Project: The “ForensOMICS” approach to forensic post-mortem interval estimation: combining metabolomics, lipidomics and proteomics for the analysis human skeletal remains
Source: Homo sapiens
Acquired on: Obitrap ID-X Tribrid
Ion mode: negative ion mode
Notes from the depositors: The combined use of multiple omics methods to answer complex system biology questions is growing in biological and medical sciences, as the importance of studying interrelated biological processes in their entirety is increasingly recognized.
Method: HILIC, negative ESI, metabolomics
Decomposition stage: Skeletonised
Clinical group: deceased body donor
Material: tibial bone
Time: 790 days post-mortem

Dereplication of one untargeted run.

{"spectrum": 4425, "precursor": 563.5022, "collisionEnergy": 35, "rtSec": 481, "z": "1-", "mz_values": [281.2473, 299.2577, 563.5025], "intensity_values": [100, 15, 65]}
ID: Ion formula C36H67O4-; adduct and structure open. Estimated probability 0.96.
Fragment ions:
- m/z 281.2473 C18H33O2-
- m/z 299.2577 C18H35O3-
- m/z 563.5025 precursor

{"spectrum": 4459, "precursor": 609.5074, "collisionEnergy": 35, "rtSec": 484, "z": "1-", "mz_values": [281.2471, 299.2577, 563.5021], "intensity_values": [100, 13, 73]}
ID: Ion formula C37H69O6-; adduct and structure open. Likely class: Fatty Acyls. Estimated probability 0.95.
Fragment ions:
- m/z 281.2471 C18H33O2-
- m/z 299.2577 C18H35O3-
- m/z 563.5021 C36H67O4- (loss of CH2O2)

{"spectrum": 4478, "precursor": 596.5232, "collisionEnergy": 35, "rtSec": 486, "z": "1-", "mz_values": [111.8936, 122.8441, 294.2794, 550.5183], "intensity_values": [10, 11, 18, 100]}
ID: Ion formula C36H70NO5-; adduct and structure open. Likely class: Sphingolipids. Estimated probability 1.00.
Fragment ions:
- m/z 294.2794 C19H36NO-
- m/z 550.5183 C35H68NO3- (loss of CH2O2)

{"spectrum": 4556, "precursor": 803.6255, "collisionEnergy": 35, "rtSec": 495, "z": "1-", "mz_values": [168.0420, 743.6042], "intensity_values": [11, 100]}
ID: [M+HCOO]- of SM 38:1;O2, C43H87N2O6P (rule-based lipid annotation).
Fragment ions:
- m/z 168.0420 C4H11NO4P-
- m/z 743.6042 C42H84N2O6P- (loss of C2H4O2)

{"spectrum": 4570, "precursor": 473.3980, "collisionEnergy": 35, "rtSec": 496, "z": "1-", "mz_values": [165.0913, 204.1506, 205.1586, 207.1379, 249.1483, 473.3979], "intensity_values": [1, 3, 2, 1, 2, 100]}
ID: Likely formula C31H54O3 ([M-H]-, ion C31H53O3-). Likely class: Benzene and substituted derivatives. Estimated probability 0.99.
Possible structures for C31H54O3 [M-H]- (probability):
- hexadecyl 3,5-ditert-butyl-4-hydroxybenzoate, CCCCCCCCCCCCCCCCOC(=O)c1cc(C(C)(C)C)c(O)c(C(C)(C)C)c1, p=46%
- hexadecyl 3,5-dibutyl-4-hydroxybenzoate, CCCCCCCCCCCCCCCCOC(=O)c1cc(CCCC)c(O)c(CCCC)c1, p=12%
- hexadecyl 4-hydroxy-3,5-bis(2-methylpropyl)benzoate, CCCCCCCCCCCCCCCCOC(=O)c1cc(CC(C)C)c(O)c(CC(C)C)c1, p=4%
- none of these, p=38%
Fragment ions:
- m/z 165.0913 C10H13O2-
- m/z 205.1586 C14H21O-
- m/z 207.1379 C13H19O2-
- m/z 249.1483 C15H21O3-
- m/z 473.3979 precursor

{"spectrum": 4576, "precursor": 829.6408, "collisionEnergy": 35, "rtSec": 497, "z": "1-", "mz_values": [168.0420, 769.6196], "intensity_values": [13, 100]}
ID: [M+HCOO]- of SM 40:2;O2, C45H89N2O6P (rule-based lipid annotation). Only the total of carbons and double bonds is known.
Fragment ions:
- m/z 168.0420 C4H11NO4P-
- m/z 769.6196 C44H86N2O6P- (loss of C2H4O2)

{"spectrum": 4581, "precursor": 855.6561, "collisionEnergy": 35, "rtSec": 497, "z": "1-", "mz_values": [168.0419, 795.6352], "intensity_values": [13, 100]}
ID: Fragments are those of a sphingomyelin. Mass fits SM 42:3;O2, C47H91N2O6P, as [M+HCOO]-.
Fragment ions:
- m/z 168.0419 C4H11NO4P-
- m/z 795.6352 C46H88N2O6P- (loss of C2H4O2)

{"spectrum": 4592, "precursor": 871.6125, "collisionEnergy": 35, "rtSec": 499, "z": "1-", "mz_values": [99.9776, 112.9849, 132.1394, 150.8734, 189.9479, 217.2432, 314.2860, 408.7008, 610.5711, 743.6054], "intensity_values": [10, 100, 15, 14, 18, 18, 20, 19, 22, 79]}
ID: Ion formula C45H89N2NaO10P-; adduct and structure open. This ion alone may not settle the call. Estimated probability 0.96.
Fragment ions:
- m/z 112.9849 C2H2NaO4-
- m/z 132.1394 C7H18NO-
- m/z 314.2860 C22H36N-

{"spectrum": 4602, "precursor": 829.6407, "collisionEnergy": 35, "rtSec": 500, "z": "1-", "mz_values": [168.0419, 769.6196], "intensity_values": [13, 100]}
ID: Lipid: SM 40:2;O2 (C45H89N2O6P, [M+HCOO]-).
Fragment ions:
- m/z 168.0419 C4H11NO4P-
- m/z 769.6196 C44H86N2O6P- (loss of C2H4O2)

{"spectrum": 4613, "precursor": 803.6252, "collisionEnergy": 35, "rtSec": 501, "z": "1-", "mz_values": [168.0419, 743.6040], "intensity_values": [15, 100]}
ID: [M+HCOO]- of SM 38:1;O2, C43H87N2O6P. Estimated probability 0.99.
Fragment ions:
- m/z 168.0419 C4H11NO4P-
- m/z 743.6040 C42H84N2O6P- (loss of C2H4O2)

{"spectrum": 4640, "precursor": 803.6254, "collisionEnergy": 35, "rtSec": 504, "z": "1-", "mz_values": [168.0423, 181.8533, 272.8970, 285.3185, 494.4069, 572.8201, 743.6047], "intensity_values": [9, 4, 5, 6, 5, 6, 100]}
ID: sphingomyelin; SM 38:1;O2; C43H87N2O6P; [M+HCOO]-.
Fragment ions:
- m/z 168.0423 C4H11NO4P-
- m/z 743.6047 C42H84N2O6P- (loss of C2H4O2)

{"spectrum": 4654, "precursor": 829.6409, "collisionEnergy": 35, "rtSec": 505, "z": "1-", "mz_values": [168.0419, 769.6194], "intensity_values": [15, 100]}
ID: [M+HCOO]- of SM 40:2;O2, C45H89N2O6P. Estimated probability 0.91.
Fragment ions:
- m/z 168.0419 C4H11NO4P-
- m/z 769.6194 C44H86N2O6P- (loss of C2H4O2)

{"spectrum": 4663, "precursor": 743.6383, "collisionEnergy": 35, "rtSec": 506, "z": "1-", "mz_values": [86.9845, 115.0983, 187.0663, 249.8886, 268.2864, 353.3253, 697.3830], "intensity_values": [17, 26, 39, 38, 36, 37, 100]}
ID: No confident match or formula.

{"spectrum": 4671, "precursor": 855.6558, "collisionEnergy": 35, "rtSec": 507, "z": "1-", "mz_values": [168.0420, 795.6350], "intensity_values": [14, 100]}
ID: SM 42:3;O2, C47H91N2O6P, [M+HCOO]-; sphingomyelin by its class-specific fragments.
Fragment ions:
- m/z 168.0420 C4H11NO4P-
- m/z 795.6350 C46H88N2O6P- (loss of C2H4O2)

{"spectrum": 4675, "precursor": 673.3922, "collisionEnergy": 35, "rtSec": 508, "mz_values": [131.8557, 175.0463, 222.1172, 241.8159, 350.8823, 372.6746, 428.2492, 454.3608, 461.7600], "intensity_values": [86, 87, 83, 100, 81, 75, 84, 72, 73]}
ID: Unknown.

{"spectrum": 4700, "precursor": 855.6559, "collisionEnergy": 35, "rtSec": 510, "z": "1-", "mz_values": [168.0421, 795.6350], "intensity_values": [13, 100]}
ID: Lipid: SM 42:3;O2 (C47H91N2O6P, [M+HCOO]-).
Fragment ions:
- m/z 168.0421 C4H11NO4P-
- m/z 795.6350 C46H88N2O6P- (loss of C2H4O2)

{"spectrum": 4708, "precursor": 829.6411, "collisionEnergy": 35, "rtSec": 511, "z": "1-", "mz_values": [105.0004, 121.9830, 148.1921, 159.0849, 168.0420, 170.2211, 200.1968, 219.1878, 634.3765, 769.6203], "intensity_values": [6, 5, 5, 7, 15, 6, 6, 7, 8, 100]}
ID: Level 3: SM 40:2;O2 | C45H89N2O6P | [M+HCOO]-.
Fragment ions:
- m/z 168.0420 C4H11NO4P-
- m/z 769.6203 C44H86N2O6P- (loss of C2H4O2)

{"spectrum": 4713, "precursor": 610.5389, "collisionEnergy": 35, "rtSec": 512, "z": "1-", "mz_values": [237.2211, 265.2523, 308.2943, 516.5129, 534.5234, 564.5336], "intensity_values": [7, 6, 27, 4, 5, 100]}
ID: Ion formula C37H72NO5-; adduct and structure open. Likely class: Sphingolipids. Estimated probability 1.00.
Fragment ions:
- m/z 237.2211 C16H29O-
- m/z 265.2523 C18H33O-
- m/z 308.2943 C20H38NO-
- m/z 516.5129 C35H66NO- (loss of C2H6O4)
- m/z 534.5234 C35H68NO2- (loss of C2H4O3)
- m/z 564.5336 C36H70NO3- (loss of CH2O2)
